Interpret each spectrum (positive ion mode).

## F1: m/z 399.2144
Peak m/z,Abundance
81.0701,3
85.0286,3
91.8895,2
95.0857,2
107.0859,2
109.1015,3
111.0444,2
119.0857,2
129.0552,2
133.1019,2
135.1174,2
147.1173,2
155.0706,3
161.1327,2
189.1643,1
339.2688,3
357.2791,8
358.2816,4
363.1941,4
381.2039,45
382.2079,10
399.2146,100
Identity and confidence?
Likely formula C22H32O5 ([M+Na]+, ion C22H32NaO5+). Estimated probability 0.94. RT 295 s.
Structure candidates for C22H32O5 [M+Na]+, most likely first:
- 6% 4-D4t-NeuroP, CCC=CCC=CCC=CCC1C(=O)CC(O)C1C=CC(O)CCC(=O)O
- 5% CCCCCc1cc2c(c(O)c1C(=O)O)C1CC(C)(O)CCC1C(C)(C)O2
- 89% something else
Annotated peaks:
- 399.2146 precursor
- 381.2039 C22H30NaO4+
- 161.1327 C12H17+
- 155.0706 C8H11O3+
- 147.1173 C11H15+
- 135.1174 C10H15+
- 129.0552 C6H9O3+
- 111.0444 C6H7O2+
- 109.1015 C8H13+
- 95.0857 C7H11+
- 85.0286 C4H5O2+
- 81.0701 C6H9+

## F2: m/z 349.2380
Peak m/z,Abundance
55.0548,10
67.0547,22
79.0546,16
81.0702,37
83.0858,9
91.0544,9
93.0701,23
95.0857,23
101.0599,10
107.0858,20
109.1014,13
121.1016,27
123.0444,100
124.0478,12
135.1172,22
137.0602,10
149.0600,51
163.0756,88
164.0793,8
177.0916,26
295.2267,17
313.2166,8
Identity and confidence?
The ion is C21H33O4+. Estimated probability 0.99. RT 267 s.
Annotated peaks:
- 313.2166 C21H29O2+
- 295.2267 C18H31O3+
- 177.0916 C11H13O2+
- 163.0756 C10H11O2+
- 149.0600 C9H9O2+
- 137.0602 C8H9O2+
- 135.1172 C10H15+
- 123.0444 C7H7O2+
- 121.1016 C9H13+
- 109.1014 C8H13+
- 107.0858 C8H11+
- 101.0599 C5H9O2+
- 95.0857 C7H11+
- 93.0701 C7H9+
- 91.0544 C7H7+
- 83.0858 C6H11+
- 81.0702 C6H9+
- 79.0546 C6H7+
- 67.0547 C5H7+
- 55.0548 C4H7+

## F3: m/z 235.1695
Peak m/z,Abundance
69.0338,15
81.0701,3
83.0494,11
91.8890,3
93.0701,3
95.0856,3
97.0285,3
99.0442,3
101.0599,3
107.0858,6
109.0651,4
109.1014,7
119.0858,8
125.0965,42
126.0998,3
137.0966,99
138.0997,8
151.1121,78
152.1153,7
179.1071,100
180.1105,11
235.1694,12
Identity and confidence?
The ion is C15H23O2+. Estimated probability 1.00. RT 274 s.
Annotated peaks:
- 235.1694 precursor
- 179.1071 C11H15O2+
- 151.1121 C10H15O+
- 137.0966 C9H13O+
- 125.0965 C8H13O+
- 119.0858 C9H11+
- 109.1014 C8H13+
- 109.0651 C7H9O+
- 107.0858 C8H11+
- 83.0494 C5H7O+
- 69.0338 C4H5O+

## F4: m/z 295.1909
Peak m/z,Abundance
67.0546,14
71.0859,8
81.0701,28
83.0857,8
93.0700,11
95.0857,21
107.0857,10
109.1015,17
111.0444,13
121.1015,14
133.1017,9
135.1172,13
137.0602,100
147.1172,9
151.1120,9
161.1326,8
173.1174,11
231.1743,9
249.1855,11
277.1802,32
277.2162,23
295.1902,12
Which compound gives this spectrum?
The ion is C17H27O4+. Estimated probability 0.99. RT 263 s.
Annotated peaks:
- 295.1902 precursor
- 277.1802 C17H25O3+
- 249.1855 C16H25O2+
- 231.1743 C16H23O+
- 173.1174 C9H17O3+
- 161.1326 C12H17+
- 151.1120 C10H15O+
- 147.1172 C11H15+
- 137.0602 C8H9O2+
- 135.1172 C10H15+
- 133.1017 C10H13+
- 121.1015 C9H13+
- 111.0444 C6H7O2+
- 109.1015 C8H13+
- 107.0857 C8H11+
- 95.0857 C7H11+
- 93.0700 C7H9+
- 83.0857 C6H11+
- 81.0701 C6H9+
- 71.0859 C5H11+
- 67.0546 C5H7+

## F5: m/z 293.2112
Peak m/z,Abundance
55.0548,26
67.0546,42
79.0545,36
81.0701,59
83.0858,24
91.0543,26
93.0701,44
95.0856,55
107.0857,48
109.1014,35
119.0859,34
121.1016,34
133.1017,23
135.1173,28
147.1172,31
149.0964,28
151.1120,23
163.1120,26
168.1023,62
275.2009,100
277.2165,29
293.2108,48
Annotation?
The ion is C18H29O3+. Estimated probability 1.00. RT 270 s.
Annotated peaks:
- 293.2108 precursor
- 275.2009 C18H27O2+
- 163.1120 C11H15O+
- 151.1120 C10H15O+
- 149.0964 C10H13O+
- 147.1172 C11H15+
- 135.1173 C10H15+
- 133.1017 C10H13+
- 121.1016 C9H13+
- 119.0859 C9H11+
- 109.1014 C8H13+
- 107.0857 C8H11+
- 95.0856 C7H11+
- 93.0701 C7H9+
- 91.0543 C7H7+
- 83.0858 C6H11+
- 81.0701 C6H9+
- 79.0545 C6H7+
- 67.0546 C5H7+
- 55.0548 C4H7+

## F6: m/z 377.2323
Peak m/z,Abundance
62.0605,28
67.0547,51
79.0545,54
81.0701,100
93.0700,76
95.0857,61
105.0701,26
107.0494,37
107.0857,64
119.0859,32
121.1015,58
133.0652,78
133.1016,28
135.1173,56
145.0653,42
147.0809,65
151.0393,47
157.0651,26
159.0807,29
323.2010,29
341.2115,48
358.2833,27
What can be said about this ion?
The ion is C22H33O5+. Estimated probability 1.00. RT 299 s.
Annotated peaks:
- 341.2115 C22H29O3+
- 323.2010 C22H27O2+
- 159.0807 C11H11O+
- 157.0651 C11H9O+
- 151.0393 C8H7O3+
- 147.0809 C10H11O+
- 145.0653 C10H9O+
- 135.1173 C10H15+
- 133.1016 C10H13+
- 133.0652 C9H9O+
- 121.1015 C9H13+
- 119.0859 C9H11+
- 107.0857 C8H11+
- 107.0494 C7H7O+
- 105.0701 C8H9+
- 95.0857 C7H11+
- 93.0700 C7H9+
- 81.0701 C6H9+
- 79.0545 C6H7+
- 67.0547 C5H7+

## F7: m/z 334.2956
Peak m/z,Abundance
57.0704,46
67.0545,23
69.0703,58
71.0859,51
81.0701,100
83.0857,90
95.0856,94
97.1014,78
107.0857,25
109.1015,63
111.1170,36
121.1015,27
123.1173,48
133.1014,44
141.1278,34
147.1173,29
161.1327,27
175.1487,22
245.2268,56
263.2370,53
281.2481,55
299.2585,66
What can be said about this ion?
Level 3: C18H36O4 | [M+NH4]+ | 9,10-Dihydroxystearic acid or isomer | CCCCCCCCC(O)C(O)CCCCCCCC(=O)O Chain isomers are possible. RT 308 s.
Annotated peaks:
- 299.2585 C18H35O3+
- 281.2481 C18H33O2+
- 263.2370 C18H31O+
- 245.2268 C18H29+
- 109.1015 C8H13+
- 97.1014 C7H13+
- 95.0856 C7H11+
- 83.0857 C6H11+
- 81.0701 C6H9+
- 71.0859 C5H11+
- 69.0703 C5H9+
- 67.0545 C5H7+
- 57.0704 C4H9+

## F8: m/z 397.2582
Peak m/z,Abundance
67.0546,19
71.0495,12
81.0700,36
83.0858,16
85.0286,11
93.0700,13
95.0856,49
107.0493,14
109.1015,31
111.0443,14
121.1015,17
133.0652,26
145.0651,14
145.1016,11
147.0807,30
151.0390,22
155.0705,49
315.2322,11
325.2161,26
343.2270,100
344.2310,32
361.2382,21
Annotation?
Likely formula C22H36O6 ([M+H]+, ion C22H37O6+). Estimated probability 0.97. RT 263 s.
Annotated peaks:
- 361.2382 C22H33O4+
- 343.2270 C22H31O3+
- 325.2161 C22H29O2+
- 315.2322 C21H31O2+
- 155.0705 C8H11O3+
- 151.0390 C8H7O3+
- 147.0807 C10H11O+
- 145.1016 C11H13+
- 145.0651 C10H9O+
- 133.0652 C9H9O+
- 121.1015 C9H13+
- 111.0443 C6H7O2+
- 109.1015 C8H13+
- 107.0493 C7H7O+
- 95.0856 C7H11+
- 93.0700 C7H9+
- 85.0286 C4H5O2+
- 83.0858 C6H11+
- 81.0700 C6H9+
- 71.0495 C4H7O+
- 67.0546 C5H7+

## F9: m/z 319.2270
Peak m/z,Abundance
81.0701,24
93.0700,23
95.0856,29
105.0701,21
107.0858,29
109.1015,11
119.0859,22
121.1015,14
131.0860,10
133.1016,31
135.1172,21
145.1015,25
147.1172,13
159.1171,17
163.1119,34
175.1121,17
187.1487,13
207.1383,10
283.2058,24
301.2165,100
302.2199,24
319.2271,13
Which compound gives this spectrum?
The ion is C20H31O3+. Estimated probability 1.00. RT 254 s.
Annotated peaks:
- 319.2271 precursor
- 301.2165 C20H29O2+
- 283.2058 C20H27O+
- 207.1383 C13H19O2+
- 187.1487 C14H19+
- 175.1121 C12H15O+
- 163.1119 C11H15O+
- 159.1171 C12H15+
- 147.1172 C11H15+
- 145.1015 C11H13+
- 135.1172 C10H15+
- 133.1016 C10H13+
- 131.0860 C10H11+
- 121.1015 C9H13+
- 119.0859 C9H11+
- 109.1015 C8H13+
- 107.0858 C8H11+
- 105.0701 C8H9+
- 95.0856 C7H11+
- 93.0700 C7H9+
- 81.0701 C6H9+

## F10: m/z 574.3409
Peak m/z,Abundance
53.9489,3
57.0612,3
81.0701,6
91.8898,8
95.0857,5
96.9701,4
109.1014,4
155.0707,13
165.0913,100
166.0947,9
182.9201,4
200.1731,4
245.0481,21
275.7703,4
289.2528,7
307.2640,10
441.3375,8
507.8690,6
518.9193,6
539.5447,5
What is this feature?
Likely formula C29H48O8S ([M+NH4]+, ion C29H52NO8S+). Estimated probability 0.94. RT 310 s.
Structure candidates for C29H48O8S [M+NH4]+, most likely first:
- 16% Cc1c(C)c2c(c(C)c1OS(=O)(=O)O)CCC(C)(CCCC(C)CCCC(C)(O)CCCC(C)C(=O)O)O2 (in silico)
- 84% something else
Annotated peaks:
- 307.2640 C20H35O2+
- 289.2528 C20H33O+
- 245.0481 C10H13O5S+
- 165.0913 C10H13O2+
- 155.0707 C8H11O3+
- 95.0857 C7H11+
- 81.0701 C6H9+

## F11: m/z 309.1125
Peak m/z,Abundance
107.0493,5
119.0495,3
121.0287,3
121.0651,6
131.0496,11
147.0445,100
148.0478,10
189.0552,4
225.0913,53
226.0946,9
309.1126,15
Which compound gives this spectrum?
Putatively Bisdemethoxycurcumin (C19H16O4, [M+H]+): O=C(C=Cc1ccc(O)cc1)CC(=O)C=Cc1ccc(O)cc1 Alternative with the same formula: 5-hydroxy-1,7-bis(4-hydroxyphenyl)hepta-1,4,6-trien-3-one (O=C(C=Cc1ccc(O)cc1)C=C(O)C=Cc1ccc(O)cc1). RT 274 s.
Annotated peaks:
- 309.1126 precursor
- 225.0913 C15H13O2+
- 189.0552 C11H9O3+
- 147.0445 C9H7O2+
- 131.0496 C9H7O+
- 121.0651 C8H9O+
- 121.0287 C7H5O2+
- 119.0495 C8H7O+
- 107.0493 C7H7O+

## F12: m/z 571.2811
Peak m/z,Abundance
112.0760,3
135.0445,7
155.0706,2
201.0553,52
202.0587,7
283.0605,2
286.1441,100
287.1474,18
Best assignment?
The ion is C34H39N2O6+. Estimated probability 1.00. RT 276 s.
Annotated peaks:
- 286.1441 C17H20NO3+
- 201.0553 C12H9O3+
- 135.0445 C8H7O2+

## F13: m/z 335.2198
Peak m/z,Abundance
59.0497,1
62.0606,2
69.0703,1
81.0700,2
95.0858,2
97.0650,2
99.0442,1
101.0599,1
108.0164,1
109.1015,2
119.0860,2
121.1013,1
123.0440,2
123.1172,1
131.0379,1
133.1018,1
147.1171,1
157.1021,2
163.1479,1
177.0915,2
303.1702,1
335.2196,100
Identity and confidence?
Likely formula C18H32O4 ([M+Na]+, ion C18H32NaO4+). Another ion of the same compound would help confirm this. Estimated probability 0.92. RT 272 s.
Annotated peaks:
- 335.2196 precursor
- 177.0915 C11H13O2+
- 163.1479 C12H19+
- 157.1021 C12H13+
- 147.1171 C11H15+
- 133.1018 C10H13+
- 123.1172 C9H15+
- 123.0440 C7H7O2+
- 121.1013 C9H13+
- 119.0860 C9H11+
- 109.1015 C8H13+
- 101.0599 C5H9O2+
- 99.0442 C5H7O2+
- 97.0650 C6H9O+
- 95.0858 C7H11+
- 81.0700 C6H9+
- 69.0703 C5H9+
- 59.0497 C3H7O+

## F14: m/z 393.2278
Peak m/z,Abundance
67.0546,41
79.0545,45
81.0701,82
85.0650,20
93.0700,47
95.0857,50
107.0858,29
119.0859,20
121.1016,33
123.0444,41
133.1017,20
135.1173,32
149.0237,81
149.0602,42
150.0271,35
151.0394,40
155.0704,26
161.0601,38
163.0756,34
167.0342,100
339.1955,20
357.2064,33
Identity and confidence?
Likely formula C22H32O6 ([M+H]+, ion C22H33O6+). Estimated probability 0.95. RT 268 s.
Annotated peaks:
- 357.2064 C22H29O4+
- 339.1955 C22H27O3+
- 167.0342 C8H7O4+
- 163.0756 C10H11O2+
- 161.0601 C10H9O2+
- 155.0704 C8H11O3+
- 151.0394 C8H7O3+
- 149.0602 C9H9O2+
- 149.0237 C8H5O3+
- 135.1173 C10H15+
- 133.1017 C10H13+
- 123.0444 C7H7O2+
- 121.1016 C9H13+
- 119.0859 C9H11+
- 107.0858 C8H11+
- 95.0857 C7H11+
- 93.0700 C7H9+
- 85.0650 C5H9O+
- 81.0701 C6H9+
- 79.0545 C6H7+
- 67.0546 C5H7+

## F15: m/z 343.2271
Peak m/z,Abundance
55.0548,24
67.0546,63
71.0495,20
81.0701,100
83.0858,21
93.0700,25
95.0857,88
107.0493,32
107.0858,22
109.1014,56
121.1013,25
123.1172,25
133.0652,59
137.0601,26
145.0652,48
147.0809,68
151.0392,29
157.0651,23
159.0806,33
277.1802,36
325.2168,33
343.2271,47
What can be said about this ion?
The ion is C22H31O3+. Estimated probability 1.00. RT 307 s.
Annotated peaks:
- 343.2271 precursor
- 325.2168 C22H29O2+
- 277.1802 C17H25O3+
- 159.0806 C11H11O+
- 157.0651 C11H9O+
- 151.0392 C8H7O3+
- 147.0809 C10H11O+
- 145.0652 C10H9O+
- 137.0601 C8H9O2+
- 133.0652 C9H9O+
- 123.1172 C9H15+
- 121.1013 C9H13+
- 109.1014 C8H13+
- 107.0858 C8H11+
- 107.0493 C7H7O+
- 95.0857 C7H11+
- 93.0700 C7H9+
- 83.0858 C6H11+
- 81.0701 C6H9+
- 71.0495 C4H7O+
- 67.0546 C5H7+
- 55.0548 C4H7+

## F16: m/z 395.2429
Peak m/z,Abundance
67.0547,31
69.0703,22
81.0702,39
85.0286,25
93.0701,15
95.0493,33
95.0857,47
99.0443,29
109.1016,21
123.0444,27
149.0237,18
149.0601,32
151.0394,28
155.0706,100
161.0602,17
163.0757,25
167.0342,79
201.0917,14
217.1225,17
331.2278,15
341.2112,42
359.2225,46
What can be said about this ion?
Likely formula C22H34O6 ([M+H]+, ion C22H35O6+). Estimated probability 0.96. RT 280 s.
Annotated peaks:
- 359.2225 C22H31O4+
- 341.2112 C22H29O3+
- 331.2278 C21H31O3+
- 217.1225 C14H17O2+
- 201.0917 C13H13O2+
- 167.0342 C8H7O4+
- 163.0757 C10H11O2+
- 161.0602 C10H9O2+
- 155.0706 C8H11O3+
- 151.0394 C8H7O3+
- 149.0601 C9H9O2+
- 149.0237 C8H5O3+
- 123.0444 C7H7O2+
- 109.1016 C8H13+
- 99.0443 C5H7O2+
- 95.0857 C7H11+
- 95.0493 C6H7O+
- 93.0701 C7H9+
- 85.0286 C4H5O2+
- 81.0702 C6H9+
- 69.0703 C5H9+
- 67.0547 C5H7+

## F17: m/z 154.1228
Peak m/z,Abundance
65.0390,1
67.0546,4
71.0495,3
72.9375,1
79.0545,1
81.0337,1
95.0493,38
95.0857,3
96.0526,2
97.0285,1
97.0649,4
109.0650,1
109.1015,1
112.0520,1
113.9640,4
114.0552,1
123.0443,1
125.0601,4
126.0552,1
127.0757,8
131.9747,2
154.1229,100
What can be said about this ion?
The ion is C9H16NO+. Estimated probability 1.00. RT 254 s.
Annotated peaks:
- 154.1229 precursor
- 97.0649 C6H9O+
- 95.0857 C7H11+
- 95.0493 C6H7O+
- 71.0495 C4H7O+
- 67.0546 C5H7+

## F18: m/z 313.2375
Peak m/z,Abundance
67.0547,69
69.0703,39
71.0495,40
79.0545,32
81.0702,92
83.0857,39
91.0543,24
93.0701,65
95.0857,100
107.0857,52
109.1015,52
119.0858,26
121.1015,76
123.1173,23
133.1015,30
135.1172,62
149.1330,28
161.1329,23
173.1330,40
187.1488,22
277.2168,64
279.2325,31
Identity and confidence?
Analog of FA 18:2;O; mass difference +15.9949, +O. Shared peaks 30, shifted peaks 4. Formula C18H32O4, [M+H]+. Likely change: an extra oxygen (hydroxylated or oxidized form). The link is tentative. RT 271 s.
Annotated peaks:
- 277.2168 C18H29O2+
- 161.1329 C12H17+
- 149.1330 C11H17+
- 135.1172 C10H15+
- 133.1015 C10H13+
- 123.1173 C9H15+
- 121.1015 C9H13+
- 119.0858 C9H11+
- 109.1015 C8H13+
- 107.0857 C8H11+
- 95.0857 C7H11+
- 93.0701 C7H9+
- 91.0543 C7H7+
- 83.0857 C6H11+
- 81.0702 C6H9+
- 79.0545 C6H7+
- 71.0495 C4H7O+
- 69.0703 C5H9+
- 67.0547 C5H7+

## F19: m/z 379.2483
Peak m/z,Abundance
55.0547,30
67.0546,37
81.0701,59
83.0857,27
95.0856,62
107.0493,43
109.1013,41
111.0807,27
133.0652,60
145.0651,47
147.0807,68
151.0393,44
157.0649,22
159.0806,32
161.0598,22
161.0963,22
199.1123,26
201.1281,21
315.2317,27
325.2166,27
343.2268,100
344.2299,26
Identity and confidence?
Likely formula C22H34O5 ([M+H]+, ion C22H35O5+). Estimated probability 0.93. RT 316 s.
Annotated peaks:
- 343.2268 C22H31O3+
- 325.2166 C22H29O2+
- 315.2317 C21H31O2+
- 201.1281 C14H17O+
- 199.1123 C14H15O+
- 161.0963 C11H13O+
- 161.0598 C10H9O2+
- 159.0806 C11H11O+
- 157.0649 C11H9O+
- 151.0393 C8H7O3+
- 147.0807 C10H11O+
- 145.0651 C10H9O+
- 133.0652 C9H9O+
- 111.0807 C7H11O+
- 109.1013 C8H13+
- 107.0493 C7H7O+
- 95.0856 C7H11+
- 83.0857 C6H11+
- 81.0701 C6H9+
- 67.0546 C5H7+
- 55.0547 C4H7+

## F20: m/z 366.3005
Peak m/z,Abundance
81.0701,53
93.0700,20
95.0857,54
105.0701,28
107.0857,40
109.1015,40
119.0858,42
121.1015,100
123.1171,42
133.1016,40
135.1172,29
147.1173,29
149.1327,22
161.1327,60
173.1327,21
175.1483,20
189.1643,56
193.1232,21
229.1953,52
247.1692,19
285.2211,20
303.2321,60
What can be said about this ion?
Likely formula C22H36O3 ([M+NH4]+, ion C22H40NO3+). Estimated probability 0.75. RT 319 s.
Annotated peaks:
- 303.2321 C20H31O2+
- 285.2211 C20H29O+
- 193.1232 C12H17O2+
- 189.1643 C14H21+
- 175.1483 C13H19+
- 173.1327 C13H17+
- 161.1327 C12H17+
- 149.1327 C11H17+
- 147.1173 C11H15+
- 135.1172 C10H15+
- 133.1016 C10H13+
- 123.1171 C9H15+
- 121.1015 C9H13+
- 119.0858 C9H11+
- 109.1015 C8H13+
- 107.0857 C8H11+
- 105.0701 C8H9+
- 95.0857 C7H11+
- 93.0700 C7H9+
- 81.0701 C6H9+

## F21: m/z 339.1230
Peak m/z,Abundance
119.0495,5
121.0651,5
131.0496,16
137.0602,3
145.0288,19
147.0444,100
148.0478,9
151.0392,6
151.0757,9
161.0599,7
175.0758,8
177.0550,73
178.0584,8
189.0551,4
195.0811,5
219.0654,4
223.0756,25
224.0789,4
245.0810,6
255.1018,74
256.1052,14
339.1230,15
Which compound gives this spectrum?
Demethoxycurcumin, C20H18O5, [M+H]+, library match (level 2). SMILES COc1cc(C=CC(=O)CC(=O)C=Cc2ccc(O)cc2)ccc1O Isomers are not excluded. RT 278 s.
Annotated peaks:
- 339.1230 precursor
- 255.1018 C16H15O3+
- 245.0810 C14H13O4+ (*C=CC(=O)CC(=O)C=Cc1ccc(O)c(OC)c1)
- 223.0756 C15H11O2+
- 219.0654 C12H11O4+ (*C(=O)CC(=O)C=Cc1ccc(O)c(OC)c1)
- 195.0811 C14H11O+
- 189.0551 C11H9O3+
- 177.0550 C10H9O3+ feruloyl acylium
- 175.0758 C11H11O2+
- 161.0599 C10H9O2+ (*CC(=O)C=Cc1ccc(O)cc1)
- 151.0757 C9H11O2+
- 151.0392 C8H7O3+
- 147.0444 C9H7O2+ coumaroyl acylium
- 145.0288 C9H5O2+
- 137.0602 C8H9O2+
- 131.0496 C9H7O+
- 121.0651 C8H9O+ (*C=Cc1ccc(O)cc1)
- 119.0495 C8H7O+ (*C=Cc1ccc(O)cc1)

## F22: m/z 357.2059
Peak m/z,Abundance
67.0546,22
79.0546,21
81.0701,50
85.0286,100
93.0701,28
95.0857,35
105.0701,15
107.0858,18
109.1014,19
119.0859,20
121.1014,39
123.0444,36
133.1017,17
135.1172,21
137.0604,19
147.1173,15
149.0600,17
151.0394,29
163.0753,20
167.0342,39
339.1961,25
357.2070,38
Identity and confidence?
The ion is C22H29O4+. Estimated probability 0.93. RT 269 s.
Annotated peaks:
- 357.2070 precursor
- 339.1961 C22H27O3+
- 167.0342 C8H7O4+
- 163.0753 C10H11O2+
- 151.0394 C8H7O3+
- 149.0600 C9H9O2+
- 147.1173 C11H15+
- 137.0604 C8H9O2+
- 135.1172 C10H15+
- 133.1017 C10H13+
- 123.0444 C7H7O2+
- 121.1014 C9H13+
- 119.0859 C9H11+
- 109.1014 C8H13+
- 107.0858 C8H11+
- 105.0701 C8H9+
- 95.0857 C7H11+
- 93.0701 C7H9+
- 85.0286 C4H5O2+
- 81.0701 C6H9+
- 79.0546 C6H7+
- 67.0546 C5H7+

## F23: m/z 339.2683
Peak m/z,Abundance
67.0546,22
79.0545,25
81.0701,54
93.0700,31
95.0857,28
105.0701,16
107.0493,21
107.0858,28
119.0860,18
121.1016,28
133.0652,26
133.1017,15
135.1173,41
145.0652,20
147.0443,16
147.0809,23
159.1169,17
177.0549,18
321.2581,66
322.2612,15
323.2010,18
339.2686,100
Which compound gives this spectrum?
Best ion formula, uncertain: C24H35O+. Estimated probability 0.68. RT 296 s.
Annotated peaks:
- 339.2686 precursor
- 321.2581 C24H33+
- 159.1169 C12H15+
- 147.0809 C10H11O+
- 145.0652 C10H9O+
- 135.1173 C10H15+
- 133.1017 C10H13+
- 133.0652 C9H9O+
- 121.1016 C9H13+
- 119.0860 C9H11+
- 107.0858 C8H11+
- 107.0493 C7H7O+
- 105.0701 C8H9+
- 95.0857 C7H11+
- 93.0700 C7H9+
- 81.0701 C6H9+
- 79.0545 C6H7+
- 67.0546 C5H7+

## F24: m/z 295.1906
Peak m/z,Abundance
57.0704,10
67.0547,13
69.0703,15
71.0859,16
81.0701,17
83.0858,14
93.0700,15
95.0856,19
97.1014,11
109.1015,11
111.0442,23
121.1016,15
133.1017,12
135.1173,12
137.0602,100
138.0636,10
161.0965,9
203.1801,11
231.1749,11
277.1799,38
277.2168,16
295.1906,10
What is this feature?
The ion is C17H27O4+. Estimated probability 0.99. RT 300 s.
Annotated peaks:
- 295.1906 precursor
- 277.1799 C17H25O3+
- 231.1749 C16H23O+
- 203.1801 C15H23+
- 161.0965 C11H13O+
- 137.0602 C8H9O2+
- 135.1173 C10H15+
- 133.1017 C10H13+
- 121.1016 C9H13+
- 111.0442 C6H7O2+
- 109.1015 C8H13+
- 97.1014 C7H13+
- 95.0856 C7H11+
- 93.0700 C7H9+
- 83.0858 C6H11+
- 81.0701 C6H9+
- 71.0859 C5H11+
- 69.0703 C5H9+
- 67.0547 C5H7+
- 57.0704 C4H9+

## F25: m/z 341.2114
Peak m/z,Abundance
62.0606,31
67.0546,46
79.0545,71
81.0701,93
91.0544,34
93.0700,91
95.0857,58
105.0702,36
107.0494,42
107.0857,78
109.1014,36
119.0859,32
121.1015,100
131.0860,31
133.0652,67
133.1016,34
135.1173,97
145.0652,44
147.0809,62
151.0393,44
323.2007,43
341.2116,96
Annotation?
The ion is C22H29O3+. Estimated probability 0.99. RT 298 s.
Annotated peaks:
- 341.2116 precursor
- 323.2007 C22H27O2+
- 151.0393 C8H7O3+
- 147.0809 C10H11O+
- 145.0652 C10H9O+
- 135.1173 C10H15+
- 133.1016 C10H13+
- 133.0652 C9H9O+
- 131.0860 C10H11+
- 121.1015 C9H13+
- 119.0859 C9H11+
- 109.1014 C8H13+
- 107.0857 C8H11+
- 107.0494 C7H7O+
- 105.0702 C8H9+
- 95.0857 C7H11+
- 93.0700 C7H9+
- 91.0544 C7H7+
- 81.0701 C6H9+
- 79.0545 C6H7+
- 67.0546 C5H7+

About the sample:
Source: Homo sapiens
Instrument: Q Exactive
Preparation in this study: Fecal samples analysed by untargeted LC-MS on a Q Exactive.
Clinical group: inflammatory bowel disease
Material: feces
Data set: IBD Stool Samples Metabolomics
